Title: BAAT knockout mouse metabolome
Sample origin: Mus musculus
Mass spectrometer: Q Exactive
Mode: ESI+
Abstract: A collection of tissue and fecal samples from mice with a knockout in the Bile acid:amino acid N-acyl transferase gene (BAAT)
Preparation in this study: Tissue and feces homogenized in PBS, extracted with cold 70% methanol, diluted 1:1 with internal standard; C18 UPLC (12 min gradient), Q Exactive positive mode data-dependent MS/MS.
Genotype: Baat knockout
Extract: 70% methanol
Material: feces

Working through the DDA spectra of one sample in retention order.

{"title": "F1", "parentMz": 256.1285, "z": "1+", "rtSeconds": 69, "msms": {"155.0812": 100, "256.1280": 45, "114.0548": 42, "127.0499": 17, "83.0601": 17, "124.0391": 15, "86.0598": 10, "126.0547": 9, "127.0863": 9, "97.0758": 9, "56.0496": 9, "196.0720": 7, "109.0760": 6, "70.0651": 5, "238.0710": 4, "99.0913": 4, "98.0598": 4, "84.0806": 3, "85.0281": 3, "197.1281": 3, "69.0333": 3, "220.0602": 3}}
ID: The ion is C11H18N3O4+. This ion alone may not settle the call. Estimated probability 0.90.
Peak formulas, by exact mass: 56.0496 C3H6N+; 70.0651 C4H8N+; 83.0601 C4H7N2+; 86.0598 C4H8NO+; 97.0758 C5H9N2+; 109.0760 C6H9N2+; 114.0548 C5H8NO2+; 124.0391 C6H6NO2+; 126.0547 C6H8NO2+; 127.0499 C5H7N2O2+; 127.0863 C6H11N2O+; 155.0812 C7H11N2O2+; 196.0720 C8H10N3O3+ (loss of C3H8O); 256.1280 C11H18N3O4+ precursor

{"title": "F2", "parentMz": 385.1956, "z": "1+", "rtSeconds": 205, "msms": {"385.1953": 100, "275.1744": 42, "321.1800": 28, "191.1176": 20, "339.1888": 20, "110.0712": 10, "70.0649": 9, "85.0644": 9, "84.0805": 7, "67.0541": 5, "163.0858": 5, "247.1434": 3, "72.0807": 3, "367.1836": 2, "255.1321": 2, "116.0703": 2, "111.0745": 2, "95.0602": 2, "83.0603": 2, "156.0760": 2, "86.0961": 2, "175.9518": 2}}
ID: Tentative composition C18H29N2O7+. Estimated probability 0.53.
Peak formulas, by exact mass: 67.0541 C5H7+; 70.0649 C4H8N+; 72.0807 C4H10N+; 83.0603 C4H7N2+; 84.0805 C5H10N+; 85.0644 C5H9O+; 86.0961 C5H12N+; 95.0602 C5H7N2+; 116.0703 C5H10NO2+; 163.0858 C9H11N2O+; 191.1176 C11H15N2O+; 247.1434 C14H19N2O2+; 275.1744 C16H23N2O2+; 321.1800 C17H25N2O4+ (loss of CH2O2 + H2O); 385.1953 C18H29N2O7+ precursor

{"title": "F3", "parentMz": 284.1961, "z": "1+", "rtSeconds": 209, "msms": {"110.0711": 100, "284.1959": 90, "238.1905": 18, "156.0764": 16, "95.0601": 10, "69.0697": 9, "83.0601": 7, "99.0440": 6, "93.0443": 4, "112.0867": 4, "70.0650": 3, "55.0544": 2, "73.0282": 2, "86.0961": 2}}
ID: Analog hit: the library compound | CCCCCCCCC(=O)NC(Cc1c[nH]cn1)C(=O)O | [M+H]+ | delta -12.0000 | -C. 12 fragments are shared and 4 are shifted. Likely C14H25N3O3, observed as [M+H]+. The link is tentative.
Peak formulas, by exact mass: 55.0544 C4H7+; 69.0697 C5H9+; 70.0650 C4H8N+; 83.0601 C4H7N2+; 86.0961 C5H12N+; 93.0443 C5H5N2+; 95.0601 C5H7N2+; 110.0711 C5H8N3+; 112.0867 C5H10N3+; 156.0764 C6H10N3O2+; 238.1905 C13H24N3O+ (loss of CH2O2); 284.1959 C14H26N3O3+ precursor

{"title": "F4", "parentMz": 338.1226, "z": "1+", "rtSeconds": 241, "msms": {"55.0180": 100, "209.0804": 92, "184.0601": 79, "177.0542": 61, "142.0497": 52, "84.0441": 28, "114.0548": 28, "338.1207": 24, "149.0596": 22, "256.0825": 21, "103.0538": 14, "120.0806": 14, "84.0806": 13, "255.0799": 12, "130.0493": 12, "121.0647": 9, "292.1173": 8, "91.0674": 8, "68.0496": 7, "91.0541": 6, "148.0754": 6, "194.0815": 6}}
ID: Ion C16H20NO7+, likely [M+H]+ of C16H19NO7; structure open. Estimated probability 0.81.
Structure candidates for C16H19NO7 [M+H]+, most likely first: COc1cc(C(=O)CCN2C(=O)CCC2C(=O)O)cc(OC)c1O (in silico): 0.13; none of these: 0.87
Peak formulas, by exact mass: 55.0180 C3H3O+; 68.0496 C4H6N+; 84.0441 C4H6NO+; 84.0806 C5H10N+; 91.0541 C7H7+; 103.0538 C8H7+; 114.0548 C5H8NO2+; 120.0806 C8H10N+; 121.0647 C8H9O+; 130.0493 C5H8NO3+; 142.0497 C6H8NO3+; 148.0754 C9H10NO+; 149.0596 C9H9O2+; 177.0542 C10H9O3+; 184.0601 C8H10NO4+; 194.0815 C10H12NO3+; 209.0804 C11H13O4+; 292.1173 C15H18NO5+ (loss of CH2O2); 338.1207 C16H20NO7+ precursor

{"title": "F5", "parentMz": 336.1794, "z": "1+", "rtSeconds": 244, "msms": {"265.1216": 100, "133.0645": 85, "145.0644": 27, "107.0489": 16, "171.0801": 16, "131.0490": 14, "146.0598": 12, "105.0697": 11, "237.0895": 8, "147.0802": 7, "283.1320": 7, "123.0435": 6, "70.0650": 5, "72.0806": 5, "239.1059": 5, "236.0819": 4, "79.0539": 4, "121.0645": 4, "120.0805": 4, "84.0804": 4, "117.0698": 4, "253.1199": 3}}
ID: Ion C18H26NO5+, likely [M+NH4]+ of C18H22O5; structure open. Estimated probability 0.96.
Peak formulas, by exact mass: 79.0539 C6H7+; 105.0697 C8H9+; 107.0489 C7H7O+; 121.0645 C8H9O+; 123.0435 C7H7O2+; 131.0490 C9H7O+; 133.0645 C9H9O+; 145.0644 C10H9O+; 147.0802 C10H11O+; 171.0801 C12H11O+; 239.1059 C16H15O2+ (loss of C2H11NO3); 265.1216 C18H17O2+ (loss of H9NO3); 283.1320 C18H19O3+ (loss of 2 H2O + NH3)

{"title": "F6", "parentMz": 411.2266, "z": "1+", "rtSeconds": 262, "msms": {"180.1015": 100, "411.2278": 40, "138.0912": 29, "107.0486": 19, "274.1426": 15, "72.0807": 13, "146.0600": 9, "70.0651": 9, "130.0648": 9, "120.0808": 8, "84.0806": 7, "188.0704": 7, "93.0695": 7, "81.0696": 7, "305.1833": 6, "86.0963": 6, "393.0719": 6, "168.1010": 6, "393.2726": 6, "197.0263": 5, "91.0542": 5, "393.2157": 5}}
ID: Ion C24H31N2O4+, likely [M+H]+ of C24H30N2O4; structure open. Estimated probability 0.85.
Structure candidates for C24H30N2O4 [M+H]+, most likely first: 1-N,4-N-bis(2-phenoxyethyl)cyclohexane-1,4-dicarboxamide, O=C(NCCOc1ccccc1)C1CCC(C(=O)NCCOc2ccccc2)CC1: 0.35; none of these: 0.65
Peak formulas, by exact mass: 70.0651 C4H8N+; 72.0807 C4H10N+; 81.0696 C6H9+; 84.0806 C5H10N+; 86.0963 C5H12N+; 91.0542 C7H7+; 93.0695 C7H9+; 107.0486 C7H7O+; 120.0808 C8H10N+; 130.0648 C9H8N+; 138.0912 C8H12NO+; 146.0600 C9H8NO+; 168.1010 C9H14NO2+; 180.1015 C10H14NO2+; 188.0704 C11H10NO2+; 274.1426 C16H20NO3+; 393.2157 C24H29N2O3+ (loss of H2O); 411.2278 C24H31N2O4+ precursor

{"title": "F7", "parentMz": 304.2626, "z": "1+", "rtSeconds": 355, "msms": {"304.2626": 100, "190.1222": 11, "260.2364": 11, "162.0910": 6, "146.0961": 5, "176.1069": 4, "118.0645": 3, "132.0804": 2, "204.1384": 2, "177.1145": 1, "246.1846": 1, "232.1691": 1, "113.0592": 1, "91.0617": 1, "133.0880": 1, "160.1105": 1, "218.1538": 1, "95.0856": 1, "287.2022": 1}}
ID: The ion is C20H34NO+. Estimated probability 0.97.
Peak formulas, by exact mass: 95.0856 C7H11+; 118.0645 C8H8N+; 132.0804 C9H10N+; 146.0961 C10H12N+; 162.0910 C10H12NO+; 176.1069 C11H14NO+; 190.1222 C12H16NO+; 204.1384 C13H18NO+; 218.1538 C14H20NO+ (loss of C6H14); 232.1691 C15H22NO+ (loss of C5H12); 246.1846 C16H24NO+ (loss of C4H10); 260.2364 C18H30N+ (loss of C2H4O); 304.2626 C20H34NO+ precursor

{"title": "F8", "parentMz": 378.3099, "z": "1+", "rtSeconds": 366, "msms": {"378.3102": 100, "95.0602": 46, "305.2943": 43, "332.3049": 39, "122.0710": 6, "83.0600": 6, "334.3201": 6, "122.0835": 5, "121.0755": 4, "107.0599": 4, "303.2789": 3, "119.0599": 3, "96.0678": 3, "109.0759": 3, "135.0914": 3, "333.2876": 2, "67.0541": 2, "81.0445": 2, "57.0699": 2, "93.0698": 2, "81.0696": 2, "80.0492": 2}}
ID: Ion C22H40N3O2+; neutral C22H39N3O2, RDBE 5; structure open.
Peak formulas, by exact mass: 67.0541 C5H7+; 81.0445 C4H5N2+; 83.0600 C4H7N2+; 95.0602 C5H7N2+; 107.0599 C6H7N2+; 109.0759 C6H9N2+; 119.0599 C7H7N2+; 121.0755 C7H9N2+; 122.0710 C6H8N3+; 122.0835 C7H10N2+•; 135.0914 C8H11N2+; 303.2789 C20H35N2+ (loss of C2H5NO2); 305.2943 C20H37N2+ (loss of C2H3NO2); 332.3049 C21H38N3+ (loss of CH2O2); 334.3201 C21H40N3+ (loss of CO2); 378.3102 C22H40N3O2+ precursor

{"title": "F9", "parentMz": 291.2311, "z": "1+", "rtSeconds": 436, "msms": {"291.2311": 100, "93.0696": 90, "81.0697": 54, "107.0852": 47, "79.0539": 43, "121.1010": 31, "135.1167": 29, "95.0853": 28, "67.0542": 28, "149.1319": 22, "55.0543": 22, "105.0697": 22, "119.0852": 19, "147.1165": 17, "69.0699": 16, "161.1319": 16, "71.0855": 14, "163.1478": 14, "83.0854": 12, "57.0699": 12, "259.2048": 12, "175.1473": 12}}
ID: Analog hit: FA 18:3;O | [M+H-H2O]+ | delta +14.0157 | +CH2. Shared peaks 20, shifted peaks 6. Ion formula C19H31O2+. Likely change: one more CH2 (methylated form or homolog). The scaffold is a hypothesis.
Peak formulas, by exact mass: 55.0543 C4H7+; 57.0699 C4H9+; 67.0542 C5H7+; 69.0699 C5H9+; 71.0855 C5H11+; 79.0539 C6H7+; 81.0697 C6H9+; 83.0854 C6H11+; 93.0696 C7H9+; 95.0853 C7H11+; 105.0697 C8H9+; 107.0852 C8H11+; 119.0852 C9H11+; 121.1010 C9H13+; 135.1167 C10H15+; 147.1165 C11H15+; 149.1319 C11H17+; 161.1319 C12H17+; 163.1478 C12H19+; 175.1473 C13H19+; 259.2048 C18H27O+ (loss of CH4O); 291.2311 C19H31O2+ precursor

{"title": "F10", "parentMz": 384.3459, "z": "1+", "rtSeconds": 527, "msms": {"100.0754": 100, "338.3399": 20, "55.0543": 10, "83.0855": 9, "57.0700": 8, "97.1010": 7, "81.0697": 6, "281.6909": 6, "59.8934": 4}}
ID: Ion C23H46NO3+, likely [M+H]+ of C23H45NO3; structure open. Estimated probability 0.95.
Peak formulas, by exact mass: 55.0543 C4H7+; 57.0700 C4H9+; 81.0697 C6H9+; 83.0855 C6H11+; 97.1010 C7H13+; 100.0754 C5H10NO+; 338.3399 C22H44NO+ (loss of CH2O2)
